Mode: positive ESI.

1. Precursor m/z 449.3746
76.9550=5;
85.1056=5;
88.0732=12;
107.0608=13 [C6H7N2+];
110.0551=5;
149.0638=19;
167.0716=100 [C9H11O3+];
168.0745=5;
223.1366=8;
257.2263=8 [C19H29+];
275.2036=5;
279.2017=4;
281.1516=6;
335.2579=36 [C21H35O3+];
336.2627=7;
386.8781=6;
432.3036=8;
449.3759=16 [C27H49N2O3+ precursor]
-> Ion formula C27H49N2O3+; adduct and structure open. This ion alone may not settle the call. tR 12.5 min.

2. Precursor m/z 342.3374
85.1010=31 [C6H13+];
113.1325=24 [C8H17+];
153.1262=30 [C10H17O+];
157.1202=23 [C9H17O2+];
163.1479=22 [C12H19+];
167.1438=30 [C11H19O+];
171.1374=31 [C10H19O2+];
181.1590=26 [C12H21O+];
185.1533=34 [C11H21O2+];
199.1694=35 [C12H23O2+];
213.1846=25 [C13H25O2+];
223.2074=22;
227.1999=33 [C14H27O2+];
241.2153=25 [C15H29O2+];
255.2332=43 [C16H31O2+ loss of C5H13N];
289.2879=28 [C21H37+ loss of 2 H2O + NH3];
307.3005=63 [C21H39O+ loss of H2O + NH3];
325.3113=100 [C21H41O2+ loss of NH3]
-> Ion formula C21H44NO2+; adduct and structure open. tR 12.7 min.

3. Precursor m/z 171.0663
79.0521=23;
81.0721=9;
83.0458=8;
95.0488=11 [C6H7O+ loss of C2H4O3];
107.0477=10 [C7H7O+ loss of CH2O2 + H2O];
111.0814=9;
111.1191=7;
125.0607=50 [C7H9O2+ loss of CH2O2];
126.0637=14;
135.0452=24 [C8H7O2+ loss of 2 H2O];
135.1137=9;
135.9492=3;
148.9790=23;
153.0539=100 [C8H9O3+ loss of H2O];
158.9747=17;
160.9294=4;
171.0680=23
-> C8H11O4+; most likely C8H10O4 as [M+H]+. No structure assigned. tR 12.7 min.

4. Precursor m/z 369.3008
99.0435=29 [C5H7O2+];
100.0475=4;
101.0581=4;
113.1329=7 [C8H17+];
127.0387=100 [C6H7O3+];
128.0411=8;
129.0536=6 [C6H9O3+];
145.0501=30 [C6H9O4+]
-> C22H41O4+; most likely C22H40O4 as [M+H]+. No structure assigned. tR 12.8 min.

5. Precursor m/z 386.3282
99.0435=13 [C5H7O2+];
113.1322=5 [C8H17+];
127.0393=100 [C6H7O3+];
128.0422=8;
145.0499=41 [C6H9O4+];
146.0525=3;
239.1638=3;
257.1747=15 [C14H25O4+];
369.2993=7 [C22H41O4+ loss of NH3]
-> C22H44NO4+; most likely C22H40O4 as [M+NH4]+. No structure assigned. tR 13.0 min.

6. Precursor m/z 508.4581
85.1015=5 [C6H13+];
89.0583=16;
133.0847=24;
151.0958=4 [C6H15O4+];
177.1125=11;
239.1476=22 [C10H23O6+];
240.1481=4;
341.3391=4;
465.3359=5;
466.3336=4;
483.3456=7;
484.3448=4;
489.4194=6;
491.4274=100 [C28H59O6+ loss of NH3];
492.4321=25;
508.4540=28 [C28H62NO6+ precursor]
-> C28H62NO6+; most likely C28H58O6 as [M+NH4]+. No structure assigned. tR 13.2 min.
Ranked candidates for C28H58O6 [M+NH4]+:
2-[2-[2-[2-(2-octadecoxyethoxy)ethoxy]ethoxy]ethoxy]ethanol, CCCCCCCCCCCCCCCCCCOCCOCCOCCOCCOCCO 0.44
something else 0.56

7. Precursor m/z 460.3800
119.0859=5 [C9H11+];
121.1009=7 [C9H13+];
149.1328=5 [C11H17+];
161.1333=12 [C12H17+];
163.1500=4;
175.1470=10 [C13H19+];
189.1635=6 [C14H21+];
191.1420=4 [C13H19O+];
191.1795=33 [C14H23+];
192.1825=8;
203.1792=15 [C15H23+];
205.1942=5 [C15H25+];
217.1959=7 [C16H25+];
365.3200=11 [C27H41+ loss of C2H9NO3];
366.3214=5;
383.3284=100 [C27H43O+ loss of C2H7NO2];
384.3318=31;
385.3376=6
-> C29H50NO3+; most likely C29H46O3 as [M+NH4]+. No structure assigned. tR 13.3 min.

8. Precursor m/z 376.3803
85.1009=6 [C6H13+];
89.0594=38;
99.1154=4;
107.0696=100 [C4H11O3+];
108.0729=9;
113.1310=4;
169.1997=3;
197.2287=3;
253.2896=3;
359.3498=62 [C22H47O3+ loss of NH3];
360.3539=14;
361.3584=3
-> C22H50NO3+; most likely C22H46O3 as [M+NH4]+. No structure assigned. tR 13.4 min.
Ranked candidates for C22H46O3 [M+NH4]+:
2-(2-octadecoxyethoxy)ethanol, CCCCCCCCCCCCCCCCCCOCCOCCO 0.43
2-[2-(16-methylheptadecoxy)ethoxy]ethanol, CC(C)CCCCCCCCCCCCCCCOCCOCCO 0.03
something else 0.54

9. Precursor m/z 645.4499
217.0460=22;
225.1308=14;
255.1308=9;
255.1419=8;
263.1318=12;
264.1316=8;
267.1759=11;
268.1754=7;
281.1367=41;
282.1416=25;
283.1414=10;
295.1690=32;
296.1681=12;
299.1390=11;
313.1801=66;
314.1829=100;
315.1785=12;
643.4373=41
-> Not annotated. tR 13.6 min.

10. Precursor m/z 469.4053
109.1005=31 [C8H13+];
123.1158=16 [C9H15+];
135.1168=18 [C10H15+];
149.1326=35 [C11H17+];
163.1488=30 [C12H19+];
187.1492=14 [C14H19+];
189.1640=37 [C14H21+];
191.1796=100 [C14H23+];
192.1836=17;
203.1785=24 [C15H23+];
205.1944=34 [C15H25+];
217.1944=38 [C16H25+];
219.2106=63 [C16H27+];
407.3659=27 [C30H47+ loss of C2H6O2];
409.3815=87 [C30H49+ loss of C2H4O2];
410.3864=25;
467.3860=18;
469.4013=75 [C32H53O2+ precursor]
-> Ion formula C32H53O2+; adduct and structure open. tR 13.8 min.

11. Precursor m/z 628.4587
267.1759=6 [C19H23O+];
277.1572=3;
285.1808=3;
295.1693=13 [C20H23O2+];
313.1794=100 [C20H25O3+];
314.1819=21
-> C38H62NO6+; most likely C38H58O6 as [M+NH4]+. No structure assigned. tR 13.9 min.

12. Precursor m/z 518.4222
95.0836=20 [C7H11+];
109.1006=20 [C8H13+];
121.1014=14 [C9H13+];
123.1170=14 [C9H15+];
135.1168=16 [C10H15+];
149.1317=19 [C11H17+];
161.1332=14 [C12H17+];
163.1484=16 [C12H19+];
177.1623=11 [C13H21+];
189.1646=17 [C14H21+];
191.1794=34 [C14H23+];
203.1790=22 [C15H23+];
217.1959=16 [C16H25+];
250.1446=17 [C14H20NO3+];
439.3913=23 [C31H51O+ loss of CH5NO3];
441.3696=100 [C30H49O2+ loss of C2H7NO2];
442.3740=45;
479.3837=32
-> C32H56NO4+; most likely C32H52O4 as [M+NH4]+. No structure assigned. tR 14.1 min.

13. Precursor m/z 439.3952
95.0836=15 [C7H11+];
109.1005=19 [C8H13+];
121.1005=18 [C9H13+];
123.1146=20;
135.1159=21 [C10H15+];
149.1330=31 [C11H17+];
161.1313=22 [C12H17+];
163.1480=21 [C12H19+];
175.1489=13 [C13H19+];
191.1794=16 [C14H23+];
203.1795=16 [C15H23+];
217.1939=17 [C16H25+];
219.1745=13 [C15H23O+];
219.2104=25 [C16H27+];
231.2115=15 [C17H27+];
421.3795=36 [C31H49+ loss of H2O];
422.3849=20;
439.3914=100 [C31H51O+ precursor]
-> Ion formula C31H51O+; adduct and structure open. May be an in-source fragment of scan 12. tR 14.2 min.

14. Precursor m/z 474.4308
95.0852=13 [C7H11+];
109.0998=12 [C8H13+];
147.1186=12;
149.1349=16;
163.1494=11 [C12H19+];
172.1154=29;
177.1625=9 [C13H21+];
189.1658=11;
191.1792=10 [C14H23+];
203.1814=14 [C15H23+];
205.1964=9 [C15H25+];
215.1785=9 [C16H23+];
219.2086=14 [C16H27+];
231.2100=12 [C17H27+];
421.3808=40 [C31H49+ loss of 2 H2O + NH3];
422.3839=23;
439.3925=100 [C31H51O+ loss of H2O + NH3];
440.3973=29
-> C31H56NO2+; most likely C31H52O2 as [M+NH4]+. No structure assigned. tR 14.2 min.

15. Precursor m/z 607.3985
335.1615=9 [C20H24NaO3+];
353.1710=100;
354.1728=20;
355.1772=3;
607.3943=84 [C36H56NaO6+ precursor]
-> C36H56NaO6+; most likely C36H56O6 as [M+Na]+. No structure assigned. tR 14.4 min.
Ranked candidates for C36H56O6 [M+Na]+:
CCCCCCC=CCCCCCCCC(=O)OC1C(C)=CC23C(=O)C(C=C(CO)C(O)C12O)C1C(CC3C)C1(C)C 0.11
CCCCCCC=CCCCCCCCC(=O)OCC1=CC2C(=O)C3(C=C(C)C(O)C3(O)C1O)C(C)CC1C2C1(C)C (in silico) 0.05
something else 0.84

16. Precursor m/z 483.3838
81.0698=4 [C6H9+];
109.0989=6;
123.1146=6;
135.1205=5;
149.1320=7 [C11H17+];
161.1299=6;
163.1507=6;
187.1494=7 [C14H19+];
191.1771=7 [C14H23+];
201.1591=6;
203.1434=4 [C14H19O+];
217.1581=5 [C15H21O+];
353.2829=4 [C25H37O+];
409.3833=17 [C30H49+ loss of C2H2O3];
423.3583=93 [C30H47O+ loss of C2H4O2];
424.3607=30;
425.3751=6 [C30H49O+ loss of C2H2O2];
483.3786=100 [C32H51O3+ precursor]
-> C32H51O3+; most likely C32H50O3 as [M+H]+. No structure assigned. tR 14.4 min.

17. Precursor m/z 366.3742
71.0837=4 [C5H11+];
97.1012=10 [C7H13+];
109.1011=5 [C8H13+];
111.1159=9 [C8H15+];
114.0926=6 [C6H12NO+];
121.1003=6 [C9H13+];
135.1157=7 [C10H15+];
142.1251=4;
149.1334=6 [C11H17+];
163.1471=4 [C12H19+];
184.1747=5;
212.2009=4 [C13H26NO+];
240.2315=7 [C15H30NO+];
310.3139=4;
331.3288=7;
349.3462=31 [C24H45O+ loss of NH3];
350.3448=4 [C23H44NO+ loss of CH4];
366.3698=100 [C24H48NO+ precursor]
-> Ion formula C24H48NO+; adduct and structure open. tR 14.6 min.

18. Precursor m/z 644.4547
225.1276=4 [C16H17O+];
253.1214=4;
267.1732=11 [C19H23O+];
277.1591=6 [C20H21O+];
285.1837=4 [C19H25O2+];
295.1679=24 [C20H23O2+];
296.1716=6;
313.1795=100 [C20H25O3+];
314.1825=23
-> C38H62NO7+; most likely C38H58O7 as [M+NH4]+. No structure assigned. tR 14.8 min.

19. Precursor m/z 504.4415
95.0847=13 [C7H11+];
109.1001=14 [C8H13+];
121.1014=12 [C9H13+];
123.1164=19 [C9H15+];
135.1170=27 [C10H15+];
137.1316=17 [C10H17+];
149.1320=23 [C11H17+];
163.1484=15 [C12H19+];
177.1643=21 [C13H21+];
189.1638=11 [C14H21+];
191.1796=38 [C14H23+];
217.1945=15 [C16H25+];
229.1945=12 [C17H25+];
231.2109=13 [C17H27+];
259.2430=18 [C19H31+];
409.3809=100 [C30H49+ loss of C2H9NO3];
410.3854=26;
486.4272=11 [C32H56NO2+ loss of H2O]
-> C32H58NO3+; most likely C32H54O3 as [M+NH4]+. No structure assigned. tR 14.8 min.

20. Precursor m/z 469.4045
109.1006=21 [C8H13+];
123.1160=15 [C9H15+];
147.1152=12 [C11H15+];
149.1310=19 [C11H17+];
161.1336=12 [C12H17+];
163.1474=36 [C12H19+];
175.1470=11 [C13H19+];
189.1633=32 [C14H21+];
191.1790=96 [C14H23+];
192.1823=18;
203.1787=31 [C15H23+];
205.1936=14 [C15H25+];
217.1952=38 [C16H25+];
219.2096=52 [C16H27+];
407.3658=19 [C30H47+ loss of C2H6O2];
409.3810=100 [C30H49+ loss of C2H4O2];
410.3868=38;
469.4031=61 [C32H53O2+ precursor]
-> Ion formula C32H53O2+; adduct and structure open. Likely class: Prenol lipids. tR 14.8 min.

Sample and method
Species: Euphorbia weberbaueri
Acquired on: Maxis II q-TOF
Preparation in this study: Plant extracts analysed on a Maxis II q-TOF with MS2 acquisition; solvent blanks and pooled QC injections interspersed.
Study: Various plant parts
Tags: Euphorbia, LC-MS
MassIVE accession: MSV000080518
